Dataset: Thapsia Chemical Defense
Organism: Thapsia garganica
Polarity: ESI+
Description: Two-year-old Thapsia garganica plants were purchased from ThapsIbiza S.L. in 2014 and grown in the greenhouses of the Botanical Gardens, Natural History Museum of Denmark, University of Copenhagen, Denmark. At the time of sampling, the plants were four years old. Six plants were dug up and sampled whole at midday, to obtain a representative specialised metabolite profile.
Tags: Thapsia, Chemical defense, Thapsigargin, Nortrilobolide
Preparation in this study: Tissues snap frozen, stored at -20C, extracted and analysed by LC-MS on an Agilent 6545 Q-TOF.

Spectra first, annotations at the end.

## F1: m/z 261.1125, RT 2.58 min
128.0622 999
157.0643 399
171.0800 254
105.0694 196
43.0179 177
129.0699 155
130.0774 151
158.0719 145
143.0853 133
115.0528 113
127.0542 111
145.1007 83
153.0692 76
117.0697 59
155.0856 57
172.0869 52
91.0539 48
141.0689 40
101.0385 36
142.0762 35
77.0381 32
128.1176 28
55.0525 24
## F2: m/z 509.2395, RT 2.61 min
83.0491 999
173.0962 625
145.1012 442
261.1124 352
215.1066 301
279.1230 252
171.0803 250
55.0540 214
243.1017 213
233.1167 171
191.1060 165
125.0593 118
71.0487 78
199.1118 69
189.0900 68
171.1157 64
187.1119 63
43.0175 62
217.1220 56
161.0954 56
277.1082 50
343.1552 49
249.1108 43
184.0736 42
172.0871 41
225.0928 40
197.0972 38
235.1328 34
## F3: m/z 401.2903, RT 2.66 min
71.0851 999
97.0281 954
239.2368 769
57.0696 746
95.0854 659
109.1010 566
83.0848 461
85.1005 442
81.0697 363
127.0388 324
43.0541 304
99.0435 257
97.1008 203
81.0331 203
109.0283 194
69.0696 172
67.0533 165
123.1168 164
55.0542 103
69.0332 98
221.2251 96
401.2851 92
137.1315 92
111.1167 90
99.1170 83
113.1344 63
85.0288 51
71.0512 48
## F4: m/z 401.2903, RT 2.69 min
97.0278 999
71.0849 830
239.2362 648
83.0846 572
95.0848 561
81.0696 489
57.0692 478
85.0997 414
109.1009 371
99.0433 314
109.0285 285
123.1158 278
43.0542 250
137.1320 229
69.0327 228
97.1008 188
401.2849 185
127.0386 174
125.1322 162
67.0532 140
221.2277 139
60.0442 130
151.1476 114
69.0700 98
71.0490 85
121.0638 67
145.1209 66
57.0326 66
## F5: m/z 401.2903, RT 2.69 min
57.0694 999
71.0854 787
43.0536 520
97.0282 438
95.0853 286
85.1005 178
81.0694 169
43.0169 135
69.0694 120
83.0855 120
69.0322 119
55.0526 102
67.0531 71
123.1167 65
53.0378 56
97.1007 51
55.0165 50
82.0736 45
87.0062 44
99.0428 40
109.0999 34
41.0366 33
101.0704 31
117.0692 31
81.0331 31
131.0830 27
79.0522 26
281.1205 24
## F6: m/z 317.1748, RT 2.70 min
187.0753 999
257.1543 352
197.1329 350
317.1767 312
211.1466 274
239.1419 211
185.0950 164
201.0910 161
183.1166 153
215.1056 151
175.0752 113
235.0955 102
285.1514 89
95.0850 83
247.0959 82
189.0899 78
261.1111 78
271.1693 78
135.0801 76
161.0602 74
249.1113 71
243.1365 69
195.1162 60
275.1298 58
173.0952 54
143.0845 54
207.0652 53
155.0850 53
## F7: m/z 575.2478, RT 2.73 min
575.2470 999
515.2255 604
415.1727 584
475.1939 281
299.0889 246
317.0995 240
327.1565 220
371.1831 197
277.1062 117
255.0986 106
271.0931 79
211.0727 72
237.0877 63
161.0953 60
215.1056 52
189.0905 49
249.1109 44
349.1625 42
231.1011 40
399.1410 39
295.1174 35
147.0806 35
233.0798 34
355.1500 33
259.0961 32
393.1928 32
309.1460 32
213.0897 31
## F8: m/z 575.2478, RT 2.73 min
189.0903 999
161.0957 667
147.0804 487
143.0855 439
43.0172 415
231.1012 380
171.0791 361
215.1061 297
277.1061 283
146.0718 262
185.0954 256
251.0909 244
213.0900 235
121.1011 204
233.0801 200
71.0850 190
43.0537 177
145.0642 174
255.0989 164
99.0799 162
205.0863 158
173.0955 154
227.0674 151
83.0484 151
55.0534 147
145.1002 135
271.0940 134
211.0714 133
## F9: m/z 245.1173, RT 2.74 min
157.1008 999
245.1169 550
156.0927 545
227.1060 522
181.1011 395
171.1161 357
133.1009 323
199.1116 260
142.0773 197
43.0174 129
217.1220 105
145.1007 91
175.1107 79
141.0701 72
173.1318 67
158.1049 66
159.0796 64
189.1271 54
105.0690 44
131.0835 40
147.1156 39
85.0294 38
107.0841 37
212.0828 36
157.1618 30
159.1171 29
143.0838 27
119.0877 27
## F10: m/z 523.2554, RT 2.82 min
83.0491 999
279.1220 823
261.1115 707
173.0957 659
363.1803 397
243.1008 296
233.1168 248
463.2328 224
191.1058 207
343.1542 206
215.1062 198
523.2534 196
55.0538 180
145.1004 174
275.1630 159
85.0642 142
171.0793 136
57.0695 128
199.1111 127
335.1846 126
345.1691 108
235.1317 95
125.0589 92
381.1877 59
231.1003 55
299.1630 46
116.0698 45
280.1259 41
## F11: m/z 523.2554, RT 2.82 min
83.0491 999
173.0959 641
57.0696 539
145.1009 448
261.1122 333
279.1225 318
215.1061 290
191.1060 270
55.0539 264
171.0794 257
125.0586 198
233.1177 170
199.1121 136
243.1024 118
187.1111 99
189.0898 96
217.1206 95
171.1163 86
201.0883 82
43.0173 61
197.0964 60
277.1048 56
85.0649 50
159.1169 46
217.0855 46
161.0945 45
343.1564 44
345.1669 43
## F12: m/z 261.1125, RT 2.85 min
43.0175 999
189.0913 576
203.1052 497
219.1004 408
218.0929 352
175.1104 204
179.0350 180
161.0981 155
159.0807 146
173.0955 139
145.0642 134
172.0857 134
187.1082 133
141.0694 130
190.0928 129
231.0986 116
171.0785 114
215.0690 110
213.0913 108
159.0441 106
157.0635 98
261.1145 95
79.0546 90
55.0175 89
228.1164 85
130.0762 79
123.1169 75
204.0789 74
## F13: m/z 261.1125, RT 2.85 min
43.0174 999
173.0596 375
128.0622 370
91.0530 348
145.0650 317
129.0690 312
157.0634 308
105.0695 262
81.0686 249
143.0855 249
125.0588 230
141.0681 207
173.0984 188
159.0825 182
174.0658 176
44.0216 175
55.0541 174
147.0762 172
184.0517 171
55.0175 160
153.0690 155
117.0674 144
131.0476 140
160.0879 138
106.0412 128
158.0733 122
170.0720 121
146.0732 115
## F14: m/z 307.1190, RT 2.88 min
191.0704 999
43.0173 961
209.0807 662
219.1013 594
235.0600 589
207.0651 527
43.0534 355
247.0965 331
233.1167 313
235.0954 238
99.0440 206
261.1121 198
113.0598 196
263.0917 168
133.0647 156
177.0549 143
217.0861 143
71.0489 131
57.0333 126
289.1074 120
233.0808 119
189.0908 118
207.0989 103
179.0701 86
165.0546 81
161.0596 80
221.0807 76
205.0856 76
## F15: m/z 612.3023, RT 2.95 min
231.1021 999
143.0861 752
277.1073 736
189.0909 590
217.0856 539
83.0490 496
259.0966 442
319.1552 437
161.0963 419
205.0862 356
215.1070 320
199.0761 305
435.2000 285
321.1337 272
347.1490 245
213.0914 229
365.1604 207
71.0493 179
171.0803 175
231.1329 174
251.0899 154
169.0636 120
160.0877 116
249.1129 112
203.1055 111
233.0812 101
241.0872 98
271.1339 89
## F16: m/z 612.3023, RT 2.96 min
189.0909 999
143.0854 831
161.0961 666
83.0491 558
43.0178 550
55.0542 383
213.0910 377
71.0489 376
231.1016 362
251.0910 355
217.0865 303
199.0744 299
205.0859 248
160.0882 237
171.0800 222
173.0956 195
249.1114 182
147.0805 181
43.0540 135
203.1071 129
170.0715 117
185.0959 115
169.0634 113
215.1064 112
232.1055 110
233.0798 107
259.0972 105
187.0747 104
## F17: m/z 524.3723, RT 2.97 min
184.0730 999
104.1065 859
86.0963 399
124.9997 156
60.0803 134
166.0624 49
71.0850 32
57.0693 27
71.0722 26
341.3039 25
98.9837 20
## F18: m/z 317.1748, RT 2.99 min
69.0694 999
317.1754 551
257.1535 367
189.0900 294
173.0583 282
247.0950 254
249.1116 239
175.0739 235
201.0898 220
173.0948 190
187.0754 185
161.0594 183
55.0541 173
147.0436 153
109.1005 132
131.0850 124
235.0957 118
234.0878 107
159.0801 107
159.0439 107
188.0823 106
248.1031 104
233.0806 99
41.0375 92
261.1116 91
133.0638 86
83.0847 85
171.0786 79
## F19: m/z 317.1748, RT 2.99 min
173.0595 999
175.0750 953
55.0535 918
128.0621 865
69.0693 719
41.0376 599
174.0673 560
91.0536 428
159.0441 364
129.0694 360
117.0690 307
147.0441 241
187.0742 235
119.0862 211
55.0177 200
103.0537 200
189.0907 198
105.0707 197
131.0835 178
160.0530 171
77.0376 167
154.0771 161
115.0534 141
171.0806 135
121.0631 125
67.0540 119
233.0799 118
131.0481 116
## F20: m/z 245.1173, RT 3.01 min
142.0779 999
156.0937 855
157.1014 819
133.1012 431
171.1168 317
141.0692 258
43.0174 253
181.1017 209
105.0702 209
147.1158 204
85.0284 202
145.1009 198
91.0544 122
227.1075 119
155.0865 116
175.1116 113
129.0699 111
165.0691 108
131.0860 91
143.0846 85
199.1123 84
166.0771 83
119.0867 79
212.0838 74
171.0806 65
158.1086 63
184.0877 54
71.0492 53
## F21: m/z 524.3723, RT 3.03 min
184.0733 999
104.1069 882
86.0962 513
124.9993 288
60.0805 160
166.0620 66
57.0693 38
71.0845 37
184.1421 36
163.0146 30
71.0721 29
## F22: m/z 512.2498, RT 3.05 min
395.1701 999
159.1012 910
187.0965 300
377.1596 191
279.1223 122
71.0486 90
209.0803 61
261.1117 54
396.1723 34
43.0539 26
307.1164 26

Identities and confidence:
F1 (261.1125): The ion is C15H17O4+. Estimated probability 0.99.
Assigned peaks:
  171.0800: C12H11O+ loss of C3H6O3
  158.0719: C11H10O+•
  157.0643: C11H9O+
  155.0856: C12H11+
  153.0692: C12H9+
  145.1007: C11H13+
  143.0853: C11H11+
  141.0689: C11H9+
  130.0774: C10H10+•
  129.0699: C10H9+
  128.0622: C10H8+•
  127.0542: C10H7+
  117.0697: C9H9+
  115.0528: C9H7+
  105.0694: C8H9+
  91.0539: C7H7+
  43.0179: C2H3O+
F2 (509.2395): [M+H]+ of C26H36O10. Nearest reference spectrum Nortrilobolide, CC=C(C)C(=O)OC1CC2C(=C1C)C1OC(=O)C(C)(O)C1(O)C(OC(=O)CCC)CC2(C)OC(C)=O; the fit is partial, so an isomer is as likely.
Assigned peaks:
  343.1552: C20H23O5+
  279.1230: C15H19O5+
  261.1124: C15H17O4+
  243.1017: C15H15O3+
  235.1328: C14H19O3+
  233.1167: C14H17O3+
  217.1220: C14H17O2+
  215.1066: C14H15O2+
  199.1118: C14H15O+
  197.0972: C14H13O+
  191.1060: C12H15O2+
  189.0900: C12H13O2+
  187.1119: C13H15O+
  173.0962: C12H13O+
  171.1157: C13H15+
  171.0803: C12H11O+
  161.0954: C11H13O+
  145.1012: C11H13+
  125.0593: C7H9O2+
  83.0491: C5H7O+
F3 (401.2903): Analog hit: a known compound | CCCCCCCCCCCCCCCC(=O)OCC(O)c1oc(O)c(O)c1O | [M+H]+ | delta -13.9793 | +H2 -O. Likely C22H40O6, observed as [M+H]+. Suggests a carbonyl reduced to CH2. The scaffold is a hypothesis.
Assigned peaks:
  401.2851: C22H41O6+ precursor
  239.2368: C16H31O+
  221.2251: C16H29+
  137.1315: C10H17+
  127.0388: C6H7O3+
  123.1168: C9H15+
  111.1167: C8H15+
  109.1010: C8H13+
  99.1170: C7H15+
  99.0435: C5H7O2+
  97.1008: C7H13+
  97.0281: C5H5O2+
  95.0854: C7H11+
  85.1005: C6H13+
  85.0288: C4H5O2+
  83.0848: C6H11+
  81.0697: C6H9+
  81.0331: C5H5O+
  71.0851: C5H11+
  69.0696: C5H9+
  69.0332: C4H5O+
  67.0533: C5H7+
  57.0696: C4H9+
  55.0542: C4H7+
  43.0541: C3H7+
F4 (401.2903): The ion is C22H41O6+.
Assigned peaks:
  401.2849: C22H41O6+ precursor
  239.2362: C16H31O+
  151.1476: C11H19+
  145.1209: C8H17O2+
  137.1320: C10H17+
  127.0386: C6H7O3+
  125.1322: C9H17+
  123.1158: C9H15+
  121.0638: C8H9O+
  109.1009: C8H13+
  109.0285: C6H5O2+
  99.0433: C5H7O2+
  97.1008: C7H13+
  97.0278: C5H5O2+
  95.0848: C7H11+
  83.0846: C6H11+
  81.0696: C6H9+
  71.0849: C5H11+
  71.0490: C4H7O+
  69.0700: C5H9+
  69.0327: C4H5O+
  67.0532: C5H7+
  57.0692: C4H9+
  57.0326: C3H5O+
  43.0542: C3H7+
F5 (401.2903): The ion is C22H41O6+.
Assigned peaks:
  123.1167: C9H15+
  99.0428: C5H7O2+
  97.1007: C7H13+
  97.0282: C5H5O2+
  95.0853: C7H11+
  85.1005: C6H13+
  83.0855: C6H11+
  81.0694: C6H9+
  71.0854: C5H11+
  69.0694: C5H9+
  69.0322: C4H5O+
  67.0531: C5H7+
  57.0694: C4H9+
  53.0378: C4H5+
  43.0536: C3H7+
  43.0169: C2H3O+
F6 (317.1748): C19H25O4+; most likely C19H24O4 as [M+H]+. No structure assigned. Estimated probability 0.92.
Assigned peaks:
  317.1767: C19H25O4+ precursor
  271.1693: C18H23O2+ loss of CH2O2
  261.1111: C15H17O4+ loss of C4H8
  257.1543: C17H21O2+ loss of C2H4O2
  249.1113: C14H17O4+ loss of C5H8
  247.0959: C14H15O4+ loss of C5H10
  243.1365: C16H19O2+ loss of C3H6O2
  239.1419: C17H19O+ loss of C2H6O3
  235.0955: C13H15O4+ loss of C6H10
  215.1056: C14H15O2+
  211.1466: C16H19+
  207.0652: C11H11O4+
  201.0910: C13H13O2+
  197.1329: C15H17+
  195.1162: C15H15+
  189.0899: C12H13O2+
  187.0753: C12H11O2+
  185.0950: C13H13O+
  183.1166: C14H15+
  175.0752: C11H11O2+
  173.0952: C12H13O+
  161.0602: C10H9O2+
  155.0850: C12H11+
  143.0845: C11H11+
  135.0801: C9H11O+
  95.0850: C7H11+
Candidates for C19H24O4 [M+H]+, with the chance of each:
  36% COC(=O)C1(C)CCCC2(C)c3cc(OC)ccc3C(=O)CC12
  8% COC(=O)C1(C)CCCC2(C)c3ccc(OC)cc3C(=O)CC12
  7% C=CC1(C)C=C2C(CC(=O)OC)=CC3C(=O)OCC3(C)C2CC1
  6% COC(=O)C1(C)CCCC2(C)c3ccc(O)c(C)c3C(=O)CC12
  4% COC(=O)C12CCCC(C)(C)C1C(=O)Cc1ccc(OC)cc12
  39% something else
F7 (575.2478): C28H40NaO11+; most likely C28H40O11 as [M+Na]+. No structure assigned.
Assigned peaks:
  575.2470: C28H40NaO11+ precursor
  399.1410: C20H24NaO7+
  393.1928: C21H29O7+
  355.1500: C19H24NaO5+
  295.1174: C15H19O6+
  271.0931: C14H16NaO4+
  259.0961: C15H15O4+
  255.0986: C14H16NaO3+
  237.0877: C14H14NaO2+
  233.0798: C13H13O4+
  231.1011: C14H15O3+
  215.1056: C14H15O2+
  211.0727: C12H12NaO2+
  189.0905: C12H13O2+
  161.0953: C11H13O+
  147.0806: C10H11O+
Candidates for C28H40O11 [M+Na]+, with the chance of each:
  38% CC=C(C)C(=O)OC1C(C)=C2C(C1OC(=O)CCCCC)C(C)(OC(C)=O)CC(O)C1(O)C2OC(=O)C1(C)O
  62% something else
F8 (575.2478): C28H40NaO11+; most likely C28H40O11 as [M+Na]+. No structure assigned. This ion alone may not settle the call.
Assigned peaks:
  255.0989: C14H16NaO3+
  251.0909: C13H15O5+
  233.0801: C13H13O4+
  231.1012: C14H15O3+
  227.0674: C12H12NaO3+
  215.1061: C14H15O2+
  213.0900: C14H13O2+
  211.0714: C12H12NaO2+
  205.0863: C12H13O3+
  189.0903: C12H13O2+
  185.0954: C13H13O+
  173.0955: C12H13O+
  171.0791: C12H11O+
  161.0957: C11H13O+
  147.0804: C10H11O+
  146.0718: C10H10O+•
  145.1002: C11H13+
  145.0642: C10H9O+
  143.0855: C11H11+
  121.1011: C9H13+
  99.0799: C6H11O+
  83.0484: C5H7O+
  71.0850: C5H11+
  55.0534: C4H7+
  43.0537: C3H7+
  43.0172: C2H3O+
F9 (245.1173): The ion is C15H17O3+.
Assigned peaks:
  245.1169: C15H17O3+ precursor
  227.1060: C15H15O2+ loss of H2O
  217.1220: C14H17O2+ loss of CO
  199.1116: C14H15O+ loss of CH2O2
  189.1271: C13H17O+ loss of C2O2
  181.1011: C14H13+ loss of CH2O2 + H2O
  175.1107: C12H15O+ loss of C3H2O2
  173.1318: C13H17+ loss of C2O3
  171.1161: C13H15+ loss of C2H2O3
  159.0796: C11H11O+ loss of C4H6O2
  157.1008: C12H13+ loss of C3H4O3
  156.0927: C12H12+•
  145.1007: C11H13+
  142.0773: C11H10+•
  141.0701: C11H9+
  133.1009: C10H13+
  105.0690: C8H9+
  43.0174: C2H3O+
F10 (523.2554): C27H39O10+; most likely C27H38O10 as [M+H]+. No structure assigned.
Assigned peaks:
  523.2534: C27H39O10+ precursor
  463.2328: C25H35O8+ loss of C2H4O2
  381.1877: C20H29O7+
  363.1803: C20H27O6+
  345.1691: C20H25O5+
  343.1542: C20H23O5+
  335.1846: C19H27O5+
  299.1630: C19H23O3+
  279.1220: C15H19O5+
  275.1630: C17H23O3+
  261.1115: C15H17O4+
  243.1008: C15H15O3+
  235.1317: C14H19O3+
  233.1168: C14H17O3+
  231.1003: C14H15O3+
  215.1062: C14H15O2+
  199.1111: C14H15O+
  191.1058: C12H15O2+
  173.0957: C12H13O+
  171.0793: C12H11O+
  145.1004: C11H13+
  125.0589: C7H9O2+
  85.0642: C5H9O+
  83.0491: C5H7O+
  57.0695: C4H9+
  55.0538: C4H7+
Candidates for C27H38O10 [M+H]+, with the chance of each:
  26% Trilobolide, CC=C(C)C(=O)OC1CC2C(=C1C)C1OC(=O)C(C)(O)C1(O)C(OC(=O)C(C)CC)CC2(C)OC(C)=O
  74% something else
F11 (523.2554): C27H39O10+; most likely C27H38O10 as [M+H]+. No structure assigned. Estimated probability 0.97.
Assigned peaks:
  345.1669: C20H25O5+
  279.1225: C15H19O5+
  277.1048: C15H17O5+
  261.1122: C15H17O4+
  243.1024: C15H15O3+
  233.1177: C14H17O3+
  217.1206: C14H17O2+
  217.0855: C13H13O3+
  215.1061: C14H15O2+
  199.1121: C14H15O+
  197.0964: C14H13O+
  191.1060: C12H15O2+
  189.0898: C12H13O2+
  187.1111: C13H15O+
  173.0959: C12H13O+
  171.1163: C13H15+
  171.0794: C12H11O+
  159.1169: C12H15+
  145.1009: C11H13+
  125.0586: C7H9O2+
  85.0649: C5H9O+
  83.0491: C5H7O+
  57.0696: C4H9+
  55.0539: C4H7+
  43.0173: C2H3O+
Candidates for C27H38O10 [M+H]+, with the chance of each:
  26% Trilobolide, CC=C(C)C(=O)OC1CC2C(=C1C)C1OC(=O)C(C)(O)C1(O)C(OC(=O)C(C)CC)CC2(C)OC(C)=O
  74% something else
F12 (261.1125): The ion is C15H17O4+.
Assigned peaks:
  261.1145: C15H17O4+ precursor
  219.1004: C13H15O3+ loss of C2H2O
  218.0929: C13H14O3+•
  215.0690: C13H11O3+ loss of C2H6O
  213.0913: C14H13O2+ loss of CH4O2
  203.1052: C13H15O2+ loss of C2H2O2
  189.0913: C12H13O2+ loss of C3H4O2
  175.1104: C12H15O+ loss of C3H2O3
  173.0955: C12H13O+ loss of C3H4O3
  159.0807: C11H11O+
  159.0441: C10H7O2+
  157.0635: C11H9O+
  145.0642: C10H9O+
  141.0694: C11H9+
  79.0546: C6H7+
  55.0175: C3H3O+
  43.0175: C2H3O+
F13 (261.1125): C15H17O4+; most likely C15H16O4 as [M+H]+. No structure assigned. Estimated probability 0.92.
Assigned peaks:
  184.0517: C12H8O2+•
  173.0596: C11H9O2+ loss of C4H8O2
  170.0720: C12H10O+•
  160.0879: C11H12O+•
  158.0733: C11H10O+•
  157.0634: C11H9O+
  153.0690: C12H9+
  146.0732: C10H10O+•
  145.0650: C10H9O+
  143.0855: C11H11+
  129.0690: C10H9+
  128.0622: C10H8+•
  125.0588: C7H9O2+
  106.0412: C7H6O+•
  105.0695: C8H9+
  91.0530: C7H7+
  81.0686: C6H9+
  55.0541: C4H7+
  55.0175: C3H3O+
  43.0174: C2H3O+
F14 (307.1190): The ion is C16H19O6+. Estimated probability 0.93.
Assigned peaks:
  289.1074: C16H17O5+ loss of H2O
  263.0917: C14H15O5+ loss of C2H4O
  261.1121: C15H17O4+ loss of CH2O2
  247.0965: C14H15O4+ loss of C2H4O2
  235.0954: C13H15O4+ loss of C3H4O2
  235.0600: C12H11O5+ loss of C4H8O
  233.1167: C14H17O3+ loss of C2H2O3
  233.0808: C13H13O4+ loss of C3H6O2
  221.0807: C12H13O4+ loss of C4H6O2
  219.1013: C13H15O3+ loss of C3H4O3
  217.0861: C13H13O3+ loss of C3H6O3
  209.0807: C11H13O4+ loss of C5H6O2
  207.0651: C11H11O4+
  205.0856: C12H13O3+
  191.0704: C11H11O3+
  189.0908: C12H13O2+
  179.0701: C10H11O3+
  177.0549: C10H9O3+
  165.0546: C9H9O3+
  161.0596: C10H9O2+
  133.0647: C9H9O+
  113.0598: C6H9O2+
  99.0440: C5H7O2+
  71.0489: C4H7O+
  57.0333: C3H5O+
  43.0534: C3H7+
  43.0173: C2H3O+
F15 (612.3023): C30H46NO12+; most likely C30H42O12 as [M+NH4]+. No structure assigned. Likely class: Carboxylic acids and derivatives. Estimated probability 0.96.
Assigned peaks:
  435.2000: C23H31O8+
  365.1604: C19H25O7+
  347.1490: C19H23O6+
  321.1337: C17H21O6+
  319.1552: C18H23O5+
  277.1073: C15H17O5+
  271.1339: C17H19O3+
  259.0966: C15H15O4+
  251.0899: C13H15O5+
  249.1129: C14H17O4+
  241.0872: C15H13O3+
  233.0812: C13H13O4+
  231.1021: C14H15O3+
  217.0856: C13H13O3+
  215.1070: C14H15O2+
  213.0914: C14H13O2+
  205.0862: C12H13O3+
  203.1055: C13H15O2+
  199.0761: C13H11O2+
  189.0909: C12H13O2+
  171.0803: C12H11O+
  169.0636: C12H9O+
  161.0963: C11H13O+
  160.0877: C11H12O+•
  143.0861: C11H11+
  83.0490: C5H7O+
  71.0493: C4H7O+
Candidates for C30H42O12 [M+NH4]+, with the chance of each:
  43% CC=C(C)C(=O)OC1C(C)=C2C(C1OC(=O)CCC)C(C)(OC(C)=O)CC(OC(=O)CCC)C1(O)C2OC(=O)C1(C)O
  57% something else
F16 (612.3023): C30H46NO12+; most likely C30H42O12 as [M+NH4]+. No structure assigned. Estimated probability 0.95.
Assigned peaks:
  259.0972: C15H15O4+
  251.0910: C13H15O5+
  249.1114: C14H17O4+
  233.0798: C13H13O4+
  231.1016: C14H15O3+
  217.0865: C13H13O3+
  215.1064: C14H15O2+
  213.0910: C14H13O2+
  205.0859: C12H13O3+
  203.1071: C13H15O2+
  199.0744: C13H11O2+
  189.0909: C12H13O2+
  187.0747: C12H11O2+
  185.0959: C13H13O+
  173.0956: C12H13O+
  171.0800: C12H11O+
  170.0715: C12H10O+•
  169.0634: C12H9O+
  161.0961: C11H13O+
  160.0882: C11H12O+•
  147.0805: C10H11O+
  143.0854: C11H11+
  83.0491: C5H7O+
  71.0489: C4H7O+
  55.0542: C4H7+
  43.0540: C3H7+
  43.0178: C2H3O+
Candidates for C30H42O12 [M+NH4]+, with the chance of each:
  43% CC=C(C)C(=O)OC1C(C)=C2C(C1OC(=O)CCC)C(C)(OC(C)=O)CC(OC(=O)CCC)C1(O)C2OC(=O)C1(C)O
  57% something else
F17 (524.3723): Fragments are those of a lysophosphatidylcholine. Mass fits LPC 18:0, C26H54NO7P, as [M+H]+.
Assigned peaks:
  184.0730: C5H15NO4P+
  166.0624: C5H13NO3P+
  124.9997: C2H6O4P+
  104.1065: C5H14NO+
  86.0963: C5H12N+
  60.0803: C3H10N+
F18 (317.1748): C19H25O4+; most likely C19H24O4 as [M+H]+. No structure assigned. Estimated probability 0.96.
Assigned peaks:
  317.1754: C19H25O4+ precursor
  261.1116: C15H17O4+ loss of C4H8
  257.1535: C17H21O2+ loss of C2H4O2
  249.1116: C14H17O4+ loss of C5H8
  248.1031: C14H16O4+•
  247.0950: C14H15O4+ loss of C5H10
  235.0957: C13H15O4+ loss of C6H10
  234.0878: C13H14O4+•
  233.0806: C13H13O4+ loss of C6H12
  201.0898: C13H13O2+
  189.0900: C12H13O2+
  188.0823: C12H12O2+•
  187.0754: C12H11O2+
  175.0739: C11H11O2+
  173.0948: C12H13O+
  173.0583: C11H9O2+
  161.0594: C10H9O2+
  159.0801: C11H11O+
  159.0439: C10H7O2+
  147.0436: C9H7O2+
  133.0638: C9H9O+
  131.0850: C10H11+
  109.1005: C8H13+
  83.0847: C6H11+
  69.0694: C5H9+
  55.0541: C4H7+
  41.0375: C3H5+
F19 (317.1748): C19H25O4+; most likely C19H24O4 as [M+H]+. No structure assigned. Estimated probability 0.94.
Assigned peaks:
  233.0799: C13H13O4+ loss of C6H12
  189.0907: C12H13O2+
  187.0742: C12H11O2+
  175.0750: C11H11O2+
  174.0673: C11H10O2+•
  173.0595: C11H9O2+
  171.0806: C12H11O+
  159.0441: C10H7O2+
  154.0771: C12H10+•
  147.0441: C9H7O2+
  131.0481: C9H7O+
  129.0694: C10H9+
  128.0621: C10H8+•
  119.0862: C9H11+
  117.0690: C9H9+
  115.0534: C9H7+
  105.0707: C8H9+
  103.0537: C8H7+
  91.0536: C7H7+
  77.0376: C6H5+
  69.0693: C5H9+
  67.0540: C5H7+
  55.0535: C4H7+
  55.0177: C3H3O+
  41.0376: C3H5+
F20 (245.1173): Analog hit: a known compound | CC1=C2CC3OC3(C)CCC3OC3(C)CC2(O)OC1=O | [M+H-H2O]+ | delta -18.0106 | -H2O. That gives C15H17O3+. Treat the relationship as a lead only.
Assigned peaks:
  227.1075: C15H15O2+ loss of H2O
  199.1123: C14H15O+ loss of CH2O2
  181.1017: C14H13+ loss of CH2O2 + H2O
  175.1116: C12H15O+ loss of C3H2O2
  171.1168: C13H15+ loss of C2H2O3
  165.0691: C13H9+ loss of C2H8O3
  157.1014: C12H13+ loss of C3H4O3
  156.0937: C12H12+•
  147.1158: C11H15+ loss of C4H2O3
  145.1009: C11H13+
  143.0846: C11H11+
  142.0779: C11H10+•
  141.0692: C11H9+
  133.1012: C10H13+
  131.0860: C10H11+
  129.0699: C10H9+
  105.0702: C8H9+
  91.0544: C7H7+
F21 (524.3723): [M+H]+ of LPC 18:0, C26H54NO7P (rule-based lipid annotation). Branching and the place of the chain on the backbone are not determined.
Assigned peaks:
  184.0733: C5H15NO4P+
  166.0620: C5H13NO3P+
  124.9993: C2H6O4P+
  104.1069: C5H14NO+
  86.0962: C5H12N+
  60.0805: C3H10N+
F22 (512.2498): C25H38NO10+; most likely C25H34O10 as [M+NH4]+. No structure assigned.
Assigned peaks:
  395.1701: C20H27O8+
  377.1596: C20H25O7+
  279.1223: C15H19O5+
  261.1117: C15H17O4+
  209.0803: C11H13O4+
  187.0965: C9H15O4+
  159.1012: C8H15O3+
  71.0486: C4H7O+
Candidates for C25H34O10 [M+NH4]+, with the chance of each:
  14% CC=C(C)C(=O)OC(c1cc(OC)c2c(c1)OCO2)C(C)OC(=O)C(C)(O)C(C)OC(=O)CCC
  86% something else
